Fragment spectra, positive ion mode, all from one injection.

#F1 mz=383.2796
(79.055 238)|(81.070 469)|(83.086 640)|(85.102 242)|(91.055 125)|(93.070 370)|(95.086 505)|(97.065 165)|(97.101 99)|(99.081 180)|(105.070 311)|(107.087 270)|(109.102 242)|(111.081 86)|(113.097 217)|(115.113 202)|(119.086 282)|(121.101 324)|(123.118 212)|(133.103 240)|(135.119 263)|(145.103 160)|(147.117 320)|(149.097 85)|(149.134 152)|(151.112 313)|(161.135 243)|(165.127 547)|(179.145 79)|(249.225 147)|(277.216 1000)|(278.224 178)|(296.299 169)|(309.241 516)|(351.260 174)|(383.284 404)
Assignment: Ion formula C22H39O5+; adduct and structure open. Retention time: 275 s.
Fragment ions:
  309.241 C19H33O3+ loss of C3H6O2
  278.224 C18H30O2+•
  277.216 C18H29O2+
  165.127 C11H17O+
  151.112 C10H15O+
  147.117 C11H15+
  121.101 C9H13+
  119.086 C9H11+
  111.081 C7H11O+
  105.070 C8H9+
  99.081 C6H11O+
  97.101 C7H13+
  97.065 C6H9O+
  95.086 C7H11+
  93.070 C7H9+
  91.055 C7H7+
  85.102 C6H13+
  83.086 C6H11+
  81.070 C6H9+
  79.055 C6H7+

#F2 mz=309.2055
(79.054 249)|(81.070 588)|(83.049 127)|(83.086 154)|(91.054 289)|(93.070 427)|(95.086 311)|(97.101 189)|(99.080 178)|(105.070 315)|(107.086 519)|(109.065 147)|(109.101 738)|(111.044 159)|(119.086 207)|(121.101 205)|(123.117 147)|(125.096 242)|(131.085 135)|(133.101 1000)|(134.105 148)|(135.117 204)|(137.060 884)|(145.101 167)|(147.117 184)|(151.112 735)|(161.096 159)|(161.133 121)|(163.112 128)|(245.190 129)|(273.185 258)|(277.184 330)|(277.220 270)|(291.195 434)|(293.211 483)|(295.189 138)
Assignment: Ion formula C18H29O4+; adduct and structure open. Retention time: 301 s.
Fragment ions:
  295.189 C17H27O4+ loss of CH2
  291.195 C18H27O3+ loss of H2O
  273.185 C18H25O2+ loss of 2 H2O
  245.190 C17H25O+ loss of CH2O2 + H2O
  163.112 C11H15O+
  161.133 C12H17+
  161.096 C11H13O+
  151.112 C10H15O+
  147.117 C11H15+
  145.101 C11H13+
  137.060 C8H9O2+
  135.117 C10H15+
  133.101 C10H13+
  131.085 C10H11+
  125.096 C8H13O+
  123.117 C9H15+
  121.101 C9H13+
  119.086 C9H11+
  111.044 C6H7O2+
  109.101 C8H13+
  109.065 C7H9O+
  107.086 C8H11+
  105.070 C8H9+
  99.080 C6H11O+
  97.101 C7H13+
  95.086 C7H11+
  93.070 C7H9+
  91.054 C7H7+
  83.086 C6H11+
  83.049 C5H7O+
  81.070 C6H9+
  79.054 C6H7+

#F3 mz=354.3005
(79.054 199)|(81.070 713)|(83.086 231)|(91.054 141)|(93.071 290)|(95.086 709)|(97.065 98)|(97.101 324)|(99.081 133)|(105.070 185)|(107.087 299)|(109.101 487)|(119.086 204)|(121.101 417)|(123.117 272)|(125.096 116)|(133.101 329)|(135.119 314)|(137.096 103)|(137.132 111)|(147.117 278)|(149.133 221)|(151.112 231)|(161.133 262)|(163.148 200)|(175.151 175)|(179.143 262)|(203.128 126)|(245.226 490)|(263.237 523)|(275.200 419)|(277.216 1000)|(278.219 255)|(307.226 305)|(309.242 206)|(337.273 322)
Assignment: Ion formula C21H40NO3+; adduct and structure open. Retention time: 334 s.
Fragment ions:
  337.273 C21H37O3+ loss of NH3
  309.242 C19H33O3+ loss of C2H7N
  277.216 C18H29O2+ loss of C3H11NO
  263.237 C18H31O+ loss of C3H9NO2
  245.226 C18H29+
  179.143 C12H19O+
  163.148 C12H19+
  161.133 C12H17+
  151.112 C10H15O+
  149.133 C11H17+
  147.117 C11H15+
  137.132 C10H17+
  137.096 C9H13O+
  133.101 C10H13+
  125.096 C8H13O+
  123.117 C9H15+
  121.101 C9H13+
  119.086 C9H11+
  109.101 C8H13+
  105.070 C8H9+
  99.081 C6H11O+
  97.101 C7H13+
  97.065 C6H9O+
  95.086 C7H11+
  91.054 C7H7+
  83.086 C6H11+
  81.070 C6H9+
  79.054 C6H7+

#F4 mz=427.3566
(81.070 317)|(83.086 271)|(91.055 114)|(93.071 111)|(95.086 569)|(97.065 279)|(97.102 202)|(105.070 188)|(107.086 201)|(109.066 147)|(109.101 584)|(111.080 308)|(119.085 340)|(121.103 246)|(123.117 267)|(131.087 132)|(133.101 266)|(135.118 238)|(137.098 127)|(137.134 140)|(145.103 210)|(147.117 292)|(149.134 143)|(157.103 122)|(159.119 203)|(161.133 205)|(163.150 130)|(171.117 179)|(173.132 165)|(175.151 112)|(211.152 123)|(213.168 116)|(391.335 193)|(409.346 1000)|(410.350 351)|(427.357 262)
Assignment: Ion formula C29H47O2+; adduct and structure open. Retention time: 354 s.
Fragment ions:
  427.357 C29H47O2+ (precursor)
  409.346 C29H45O+ loss of H2O
  391.335 C29H43+ loss of 2 H2O
  173.132 C13H17+
  171.117 C13H15+
  161.133 C12H17+
  147.117 C11H15+
  133.101 C10H13+
  123.117 C9H15+
  119.085 C9H11+
  111.080 C7H11O+
  109.101 C8H13+
  107.086 C8H11+
  105.070 C8H9+
  97.065 C6H9O+
  95.086 C7H11+
  93.071 C7H9+
  83.086 C6H11+
  81.070 C6H9+

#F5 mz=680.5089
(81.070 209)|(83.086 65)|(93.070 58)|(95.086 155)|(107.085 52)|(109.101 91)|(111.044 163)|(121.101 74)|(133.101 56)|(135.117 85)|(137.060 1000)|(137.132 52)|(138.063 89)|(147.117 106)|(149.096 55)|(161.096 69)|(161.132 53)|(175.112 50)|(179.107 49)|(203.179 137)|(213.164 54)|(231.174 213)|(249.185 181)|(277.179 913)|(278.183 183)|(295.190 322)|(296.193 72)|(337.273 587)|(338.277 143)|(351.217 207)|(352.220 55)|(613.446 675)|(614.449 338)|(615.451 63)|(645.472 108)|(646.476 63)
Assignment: C39H70NO8+; most likely C39H66O8 as [M+NH4]+. No structure assigned. Retention time: 364 s.
Fragment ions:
  645.472 C39H65O7+ loss of H2O + NH3
  613.446 C38H61O6+ loss of CH9NO2
  351.217 C20H31O5+
  337.273 C21H37O3+
  295.190 C17H27O4+
  277.179 C17H25O3+
  249.185 C16H25O2+
  231.174 C16H23O+
  213.164 C16H21+
  203.179 C15H23+
  179.107 C11H15O2+
  175.112 C12H15O+
  161.132 C12H17+
  161.096 C11H13O+
  149.096 C10H13O+
  147.117 C11H15+
  137.132 C10H17+
  137.060 C8H9O2+
  135.117 C10H15+
  133.101 C10H13+
  121.101 C9H13+
  111.044 C6H7O2+
  109.101 C8H13+
  107.085 C8H11+
  95.086 C7H11+
  93.070 C7H9+
  83.086 C6H11+
  81.070 C6H9+

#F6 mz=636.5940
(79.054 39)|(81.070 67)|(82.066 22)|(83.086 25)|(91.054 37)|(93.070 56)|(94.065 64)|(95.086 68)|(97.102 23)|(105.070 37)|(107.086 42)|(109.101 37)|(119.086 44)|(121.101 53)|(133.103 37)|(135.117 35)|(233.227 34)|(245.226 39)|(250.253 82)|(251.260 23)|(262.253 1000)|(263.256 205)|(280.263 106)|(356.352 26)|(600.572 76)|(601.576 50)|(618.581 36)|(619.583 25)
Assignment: Ion formula C40H78NO4+; adduct and structure open. Retention time: 376 s.
Fragment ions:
  600.572 C40H74NO2+ loss of 2 H2O
  280.263 C18H34NO+
  262.253 C18H32N+
  250.253 C17H32N+
  121.101 C9H13+
  119.086 C9H11+
  107.086 C8H11+
  95.086 C7H11+
  94.065 C6H8N+
  93.070 C7H9+
  81.070 C6H9+

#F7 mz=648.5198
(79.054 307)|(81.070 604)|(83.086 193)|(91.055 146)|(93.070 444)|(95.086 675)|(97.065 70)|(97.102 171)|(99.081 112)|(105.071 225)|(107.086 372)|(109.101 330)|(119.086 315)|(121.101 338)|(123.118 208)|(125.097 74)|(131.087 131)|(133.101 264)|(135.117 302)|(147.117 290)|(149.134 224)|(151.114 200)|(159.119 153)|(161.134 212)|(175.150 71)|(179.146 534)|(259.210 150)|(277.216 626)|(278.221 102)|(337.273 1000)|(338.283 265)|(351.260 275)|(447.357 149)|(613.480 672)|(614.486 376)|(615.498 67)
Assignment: Ion formula C39H70NO6+; adduct and structure open. Likely class: Glycerolipids. Retention time: 386 s.
Fragment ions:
  613.480 C39H65O5+ loss of H2O + NH3
  338.283 C24H36N+
  337.273 C21H37O3+
  277.216 C18H29O2+
  147.117 C11H15+
  135.117 C10H15+
  133.101 C10H13+
  125.097 C8H13O+
  121.101 C9H13+
  119.086 C9H11+
  109.101 C8H13+
  107.086 C8H11+
  99.081 C6H11O+
  97.102 C7H13+
  97.065 C6H9O+
  95.086 C7H11+
  93.070 C7H9+
  91.055 C7H7+
  83.086 C6H11+
  81.070 C6H9+
  79.054 C6H7+

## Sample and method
Source: Zea mays
Mass spectrometer: Q-Exactive
Preparation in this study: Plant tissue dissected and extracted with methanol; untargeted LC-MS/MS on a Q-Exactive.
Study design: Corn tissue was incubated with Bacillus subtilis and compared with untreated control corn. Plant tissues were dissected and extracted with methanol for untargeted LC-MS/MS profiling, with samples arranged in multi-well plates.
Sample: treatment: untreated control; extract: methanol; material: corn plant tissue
Data set: Corn-Bacillus Interaction V
